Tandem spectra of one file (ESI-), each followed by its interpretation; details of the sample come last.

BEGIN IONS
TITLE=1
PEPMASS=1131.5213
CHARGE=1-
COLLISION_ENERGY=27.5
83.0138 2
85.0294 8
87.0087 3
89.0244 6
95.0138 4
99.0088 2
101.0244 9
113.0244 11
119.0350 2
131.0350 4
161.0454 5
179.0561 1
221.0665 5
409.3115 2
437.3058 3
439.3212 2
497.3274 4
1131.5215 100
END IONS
Ion C54H83O25-, likely [M-H]- of C54H84O25; structure open. Estimated probability 0.98.
Peaks:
m/z 83.0138 C4H3O2-
m/z 85.0294 C4H5O2-
m/z 87.0087 C3H3O3-
m/z 89.0244 C3H5O3-
m/z 95.0138 C5H3O2-
m/z 99.0088 C4H3O3-
m/z 101.0244 C4H5O3-
m/z 113.0244 C5H5O3-
m/z 119.0350 C4H7O4-
m/z 131.0350 C5H7O4-
m/z 161.0454 C6H9O5-
m/z 179.0561 C6H11O6-
m/z 221.0665 C8H13O7-
m/z 409.3115 C28H41O2-
m/z 437.3058 C29H41O3-
m/z 439.3212 C29H43O3-
m/z 497.3274 C31H45O5-
m/z 1131.5215 precursor

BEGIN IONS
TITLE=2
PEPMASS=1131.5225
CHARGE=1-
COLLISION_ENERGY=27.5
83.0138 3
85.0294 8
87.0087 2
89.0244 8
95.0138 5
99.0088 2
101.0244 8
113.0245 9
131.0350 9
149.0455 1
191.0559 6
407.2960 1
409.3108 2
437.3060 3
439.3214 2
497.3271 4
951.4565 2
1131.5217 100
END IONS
Ion C54H83O25-, likely [M-H]- of C54H84O25; structure open. Estimated probability 0.98.
Peaks:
m/z 83.0138 C4H3O2-
m/z 85.0294 C4H5O2-
m/z 87.0087 C3H3O3-
m/z 89.0244 C3H5O3-
m/z 95.0138 C5H3O2-
m/z 99.0088 C4H3O3-
m/z 101.0244 C4H5O3-
m/z 113.0245 C5H5O3-
m/z 131.0350 C5H7O4-
m/z 149.0455 C5H9O5-
m/z 191.0559 C7H11O6-
m/z 407.2960 C28H39O2-
m/z 409.3108 C28H41O2-
m/z 437.3060 C29H41O3-
m/z 439.3214 C29H43O3-
m/z 497.3271 C31H45O5-
m/z 1131.5217 precursor

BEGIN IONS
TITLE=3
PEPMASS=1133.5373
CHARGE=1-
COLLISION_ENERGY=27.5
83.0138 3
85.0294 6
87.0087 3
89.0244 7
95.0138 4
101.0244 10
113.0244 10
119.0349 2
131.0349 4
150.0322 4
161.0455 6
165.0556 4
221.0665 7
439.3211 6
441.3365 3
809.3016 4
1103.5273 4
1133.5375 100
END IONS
Ion C54H85O25-, likely [M-H]- of C54H86O25; structure open. Estimated probability 0.96.
Peaks:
m/z 83.0138 C4H3O2-
m/z 85.0294 C4H5O2-
m/z 87.0087 C3H3O3-
m/z 89.0244 C3H5O3-
m/z 95.0138 C5H3O2-
m/z 101.0244 C4H5O3-
m/z 113.0244 C5H5O3-
m/z 119.0349 C4H7O4-
m/z 131.0349 C5H7O4-
m/z 150.0322 C8H6O3-•
m/z 161.0455 C6H9O5-
m/z 165.0556 C9H9O3-
m/z 221.0665 C8H13O7-
m/z 439.3211 C29H43O3-
m/z 1103.5273 C53H83O24- loss of CH2O
m/z 1133.5375 precursor

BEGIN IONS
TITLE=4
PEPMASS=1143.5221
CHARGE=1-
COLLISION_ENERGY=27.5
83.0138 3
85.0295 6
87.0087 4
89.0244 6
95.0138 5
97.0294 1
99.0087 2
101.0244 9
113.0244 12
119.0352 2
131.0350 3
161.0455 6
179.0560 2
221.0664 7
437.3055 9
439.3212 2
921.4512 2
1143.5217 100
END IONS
Ion C55H83O25-, likely [M-H]- of C55H84O25; structure open. Estimated probability 0.94.
Peaks:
m/z 83.0138 C4H3O2-
m/z 85.0295 C4H5O2-
m/z 87.0087 C3H3O3-
m/z 89.0244 C3H5O3-
m/z 95.0138 C5H3O2-
m/z 97.0294 C5H5O2-
m/z 99.0087 C4H3O3-
m/z 101.0244 C4H5O3-
m/z 113.0244 C5H5O3-
m/z 119.0352 C4H7O4-
m/z 131.0350 C5H7O4-
m/z 161.0455 C6H9O5-
m/z 179.0560 C6H11O6-
m/z 221.0664 C8H13O7-
m/z 437.3055 C29H41O3-
m/z 439.3212 C29H43O3-
m/z 921.4512 C47H69O18-
m/z 1143.5217 precursor

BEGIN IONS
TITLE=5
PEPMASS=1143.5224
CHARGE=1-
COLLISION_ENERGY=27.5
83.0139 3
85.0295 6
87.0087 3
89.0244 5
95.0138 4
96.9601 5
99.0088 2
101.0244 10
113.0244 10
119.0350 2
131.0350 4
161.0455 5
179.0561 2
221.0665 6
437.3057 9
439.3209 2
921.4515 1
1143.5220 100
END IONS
Ion C55H83O25-, likely [M-H]- of C55H84O25; structure open. Estimated probability 0.94.
Peaks:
m/z 83.0139 C4H3O2-
m/z 85.0295 C4H5O2-
m/z 87.0087 C3H3O3-
m/z 89.0244 C3H5O3-
m/z 95.0138 C5H3O2-
m/z 99.0088 C4H3O3-
m/z 101.0244 C4H5O3-
m/z 113.0244 C5H5O3-
m/z 119.0350 C4H7O4-
m/z 131.0350 C5H7O4-
m/z 161.0455 C6H9O5-
m/z 179.0561 C6H11O6-
m/z 221.0665 C8H13O7-
m/z 437.3057 C29H41O3-
m/z 921.4515 C47H69O18-
m/z 1143.5220 precursor

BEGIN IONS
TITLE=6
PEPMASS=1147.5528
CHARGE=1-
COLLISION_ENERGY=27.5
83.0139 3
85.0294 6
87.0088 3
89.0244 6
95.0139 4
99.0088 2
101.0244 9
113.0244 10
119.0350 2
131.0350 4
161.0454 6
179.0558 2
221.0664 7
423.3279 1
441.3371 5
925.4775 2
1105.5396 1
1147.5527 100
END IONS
Ion C55H87O25-, likely [M-H]- of C55H88O25; structure open. Estimated probability 0.98.
Peaks:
m/z 83.0139 C4H3O2-
m/z 85.0294 C4H5O2-
m/z 87.0088 C3H3O3-
m/z 89.0244 C3H5O3-
m/z 95.0139 C5H3O2-
m/z 99.0088 C4H3O3-
m/z 101.0244 C4H5O3-
m/z 113.0244 C5H5O3-
m/z 119.0350 C4H7O4-
m/z 131.0350 C5H7O4-
m/z 161.0454 C6H9O5-
m/z 179.0558 C6H11O6-
m/z 221.0664 C8H13O7-
m/z 423.3279 C29H43O2-
m/z 441.3371 C29H45O3-
m/z 1147.5527 precursor

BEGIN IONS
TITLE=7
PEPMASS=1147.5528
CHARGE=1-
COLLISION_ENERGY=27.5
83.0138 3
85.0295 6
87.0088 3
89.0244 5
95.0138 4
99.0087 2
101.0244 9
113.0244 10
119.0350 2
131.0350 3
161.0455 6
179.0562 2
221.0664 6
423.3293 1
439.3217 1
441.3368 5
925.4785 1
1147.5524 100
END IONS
Ion C55H87O25-, likely [M-H]- of C55H88O25; structure open. Estimated probability 0.98.
Peaks:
m/z 83.0138 C4H3O2-
m/z 85.0295 C4H5O2-
m/z 87.0088 C3H3O3-
m/z 89.0244 C3H5O3-
m/z 95.0138 C5H3O2-
m/z 99.0087 C4H3O3-
m/z 101.0244 C4H5O3-
m/z 113.0244 C5H5O3-
m/z 119.0350 C4H7O4-
m/z 131.0350 C5H7O4-
m/z 161.0455 C6H9O5-
m/z 179.0562 C6H11O6-
m/z 221.0664 C8H13O7-
m/z 423.3293 C29H43O2-
m/z 439.3217 C29H43O3-
m/z 441.3368 C29H45O3-
m/z 1147.5524 precursor

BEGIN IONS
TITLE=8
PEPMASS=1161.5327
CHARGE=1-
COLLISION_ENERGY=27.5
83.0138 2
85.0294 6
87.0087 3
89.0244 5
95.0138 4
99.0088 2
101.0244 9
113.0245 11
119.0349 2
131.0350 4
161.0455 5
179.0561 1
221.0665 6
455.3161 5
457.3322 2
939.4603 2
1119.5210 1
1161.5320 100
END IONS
Ion C55H85O26-, likely [M-H]- of C55H86O26; structure open. Estimated probability 0.98.
Peaks:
m/z 83.0138 C4H3O2-
m/z 85.0294 C4H5O2-
m/z 87.0087 C3H3O3-
m/z 89.0244 C3H5O3-
m/z 95.0138 C5H3O2-
m/z 99.0088 C4H3O3-
m/z 101.0244 C4H5O3-
m/z 113.0245 C5H5O3-
m/z 119.0349 C4H7O4-
m/z 131.0350 C5H7O4-
m/z 161.0455 C6H9O5-
m/z 179.0561 C6H11O6-
m/z 221.0665 C8H13O7-
m/z 455.3161 C29H43O4-
m/z 457.3322 C29H45O4-
m/z 939.4603 C47H71O19-
m/z 1119.5210 C53H83O25- loss of C2H2O
m/z 1161.5320 precursor

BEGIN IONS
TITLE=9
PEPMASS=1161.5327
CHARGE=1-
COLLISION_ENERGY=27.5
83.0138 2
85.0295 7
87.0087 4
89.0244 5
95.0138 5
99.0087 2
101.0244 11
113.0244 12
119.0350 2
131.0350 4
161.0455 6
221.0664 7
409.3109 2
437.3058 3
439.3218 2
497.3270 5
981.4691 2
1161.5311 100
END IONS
Ion C55H85O26-, likely [M-H]- of C55H86O26; structure open. Estimated probability 0.98.
Peaks:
m/z 83.0138 C4H3O2-
m/z 85.0295 C4H5O2-
m/z 87.0087 C3H3O3-
m/z 89.0244 C3H5O3-
m/z 95.0138 C5H3O2-
m/z 99.0087 C4H3O3-
m/z 101.0244 C4H5O3-
m/z 113.0244 C5H5O3-
m/z 119.0350 C4H7O4-
m/z 131.0350 C5H7O4-
m/z 161.0455 C6H9O5-
m/z 221.0664 C8H13O7-
m/z 409.3109 C28H41O2-
m/z 437.3058 C29H41O3-
m/z 439.3218 C29H43O3-
m/z 497.3270 C31H45O5-
m/z 981.4691 C49H73O20- loss of C6H12O6
m/z 1161.5311 precursor

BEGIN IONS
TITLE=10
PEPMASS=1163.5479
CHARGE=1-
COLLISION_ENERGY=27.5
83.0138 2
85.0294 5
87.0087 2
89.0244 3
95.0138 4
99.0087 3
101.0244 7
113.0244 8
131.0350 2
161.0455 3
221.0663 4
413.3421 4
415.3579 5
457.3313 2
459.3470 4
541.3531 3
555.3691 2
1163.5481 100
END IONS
Ion formula C55H87O26-; adduct and structure open. Estimated probability 0.98.
Peaks:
m/z 83.0138 C4H3O2-
m/z 85.0294 C4H5O2-
m/z 87.0087 C3H3O3-
m/z 89.0244 C3H5O3-
m/z 95.0138 C5H3O2-
m/z 99.0087 C4H3O3-
m/z 101.0244 C4H5O3-
m/z 113.0244 C5H5O3-
m/z 131.0350 C5H7O4-
m/z 161.0455 C6H9O5-
m/z 221.0663 C8H13O7-
m/z 413.3421 C28H45O2-
m/z 415.3579 C28H47O2-
m/z 1163.5481 precursor

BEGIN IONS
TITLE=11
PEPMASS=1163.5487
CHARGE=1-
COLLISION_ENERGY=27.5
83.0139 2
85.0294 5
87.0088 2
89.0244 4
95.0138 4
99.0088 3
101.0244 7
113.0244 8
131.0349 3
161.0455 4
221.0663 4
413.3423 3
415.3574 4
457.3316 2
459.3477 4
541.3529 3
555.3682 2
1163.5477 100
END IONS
Ion formula C55H87O26-; adduct and structure open. Estimated probability 0.98.
Peaks:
m/z 83.0139 C4H3O2-
m/z 85.0294 C4H5O2-
m/z 87.0088 C3H3O3-
m/z 89.0244 C3H5O3-
m/z 95.0138 C5H3O2-
m/z 99.0088 C4H3O3-
m/z 101.0244 C4H5O3-
m/z 113.0244 C5H5O3-
m/z 131.0349 C5H7O4-
m/z 161.0455 C6H9O5-
m/z 221.0663 C8H13O7-
m/z 413.3423 C28H45O2-
m/z 457.3316 C29H45O4-
m/z 459.3477 C29H47O4-
m/z 1163.5477 precursor

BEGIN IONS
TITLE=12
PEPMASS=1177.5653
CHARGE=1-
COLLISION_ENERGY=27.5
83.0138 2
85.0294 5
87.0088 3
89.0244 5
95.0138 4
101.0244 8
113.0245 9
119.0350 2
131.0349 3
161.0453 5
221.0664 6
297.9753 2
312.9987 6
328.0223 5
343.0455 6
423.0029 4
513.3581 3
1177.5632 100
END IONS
Ion C56H89O26-, likely [M-H]- of C56H90O26; structure open. Estimated probability 0.98.
Peaks:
m/z 83.0138 C4H3O2-
m/z 85.0294 C4H5O2-
m/z 87.0088 C3H3O3-
m/z 89.0244 C3H5O3-
m/z 95.0138 C5H3O2-
m/z 101.0244 C4H5O3-
m/z 113.0245 C5H5O3-
m/z 119.0350 C4H7O4-
m/z 131.0349 C5H7O4-
m/z 161.0453 C6H9O5-
m/z 221.0664 C8H13O7-
m/z 343.0455 C17H11O8-
m/z 513.3581 C32H49O5-
m/z 1177.5632 precursor
Candidates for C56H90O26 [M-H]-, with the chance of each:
CC(=O)OC1C(OC(C)=O)C2(CO)C(CC1(C)C)C1=CCC3C4(C)CCC(OC5OCC(OC6OC(CO)C(O)C(O)C6OC6OCC(O)C(O)C6O)C(O)C5OC5OC(CO)C(O)C(O)C5O)C(C)(C)C4CCC3(C)C1(C)C(O)C2O: 0.05
CC(=O)OCC12C(CC(C)(C)C(OC(C)=O)C1O)C1=CCC3C4(C)CCC(OC5OCC(OC6OC(CO)C(O)C(O)C6OC6OCC(O)C(O)C6O)C(O)C5OC5OC(CO)C(O)C(O)C5O)C(C)(C)C4CCC3(C)C1(C)C(O)C2O: 0.05
none of these: 0.90

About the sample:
Study organism: Camellia sinensis
Instrument: Q Exactive
Data set: Reference metabolome of Camellia sinensis, several tissues, redundant spectra removed
